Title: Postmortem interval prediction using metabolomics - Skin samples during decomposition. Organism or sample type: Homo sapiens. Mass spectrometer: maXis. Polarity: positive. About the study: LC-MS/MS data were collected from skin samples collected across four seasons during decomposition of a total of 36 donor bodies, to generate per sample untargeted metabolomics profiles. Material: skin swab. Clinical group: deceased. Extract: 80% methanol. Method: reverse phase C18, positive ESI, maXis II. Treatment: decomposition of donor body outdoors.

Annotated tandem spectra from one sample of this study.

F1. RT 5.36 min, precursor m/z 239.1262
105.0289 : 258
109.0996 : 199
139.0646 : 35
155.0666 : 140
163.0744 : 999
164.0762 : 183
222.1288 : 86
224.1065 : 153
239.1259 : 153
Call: Likely formula C13H18O4 ([M+H]+, ion C13H19O4+). Class: Benzene and substituted derivatives.
Structure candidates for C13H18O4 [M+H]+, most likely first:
- 1-(2-hydroxypropoxy)propan-2-yl benzoate, CC(O)COCC(C)OC(=O)c1ccccc1: 30%
- 3-(3-hydroxypropoxy)propyl benzoate, O=C(OCCCOCCCO)c1ccccc1: 12%
- 2-(2-hydroxypropoxy)propyl benzoate, CC(O)COC(C)COC(=O)c1ccccc1: 6%
- 1-(1-hydroxypropan-2-yloxy)propan-2-yl benzoate, CC(CO)OCC(C)OC(=O)c1ccccc1: 6%
- 2-(1-hydroxypropan-2-yloxy)propyl benzoate, CC(CO)OC(C)COC(=O)c1ccccc1: 3%
- something else: 43%
Peak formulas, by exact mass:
- 109.0996 = C8H13+ loss of C5H6O4
- 163.0744 = C10H11O2+ loss of C3H8O2
- 239.1259 = precursor

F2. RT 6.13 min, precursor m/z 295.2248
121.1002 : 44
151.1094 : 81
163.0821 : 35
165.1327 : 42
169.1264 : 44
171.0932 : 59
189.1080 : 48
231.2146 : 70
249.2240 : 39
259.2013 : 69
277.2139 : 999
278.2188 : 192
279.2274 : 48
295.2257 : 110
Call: Likely formula C18H30O3 ([M+H]+, ion C18H31O3+).
Peak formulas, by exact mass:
- 121.1002 = C9H13+ loss of C9H18O3
- 277.2139 = C18H29O2+ loss of H2O
- 295.2257 = precursor

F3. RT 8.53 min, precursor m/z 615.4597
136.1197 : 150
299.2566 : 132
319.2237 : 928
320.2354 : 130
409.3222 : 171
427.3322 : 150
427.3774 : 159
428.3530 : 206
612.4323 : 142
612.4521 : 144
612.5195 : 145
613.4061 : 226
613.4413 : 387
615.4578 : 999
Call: Ion formula C36H64NaO6+; adduct and structure open. Another ion of the same compound would help confirm this.
Peak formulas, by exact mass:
- 299.2566 = C18H35O3+
- 427.3774 = C26H51O4+ loss of C10H13NaO2
- 615.4578 = precursor

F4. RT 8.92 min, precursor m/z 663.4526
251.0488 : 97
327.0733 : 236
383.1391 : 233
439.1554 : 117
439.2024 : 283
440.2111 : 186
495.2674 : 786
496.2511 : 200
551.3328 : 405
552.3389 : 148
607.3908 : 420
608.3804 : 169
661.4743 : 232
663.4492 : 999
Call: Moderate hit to Tris(2,4-di-tert-butylphenyl)phosphate, CC(C)(C)c1ccc(OP(=O)(Oc2ccc(C(C)(C)C)cc2C(C)(C)C)Oc2ccc(C(C)(C)C)cc2C(C)(C)C)c(C(C)(C)C)c1; C42H63O4P as [M+H]+. The formula is firmer than the structure. (Organic phosphoric acids and derivatives).
Peak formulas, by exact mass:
- 383.1391 = C22H24O4P+
- 439.2024 = C26H32O4P+
- 495.2674 = C30H40O4P+ loss of C12H24
- 551.3328 = C34H48O4P+ loss of C8H16
- 607.3908 = C38H56O4P+ loss of C4H8
- 663.4492 = precursor
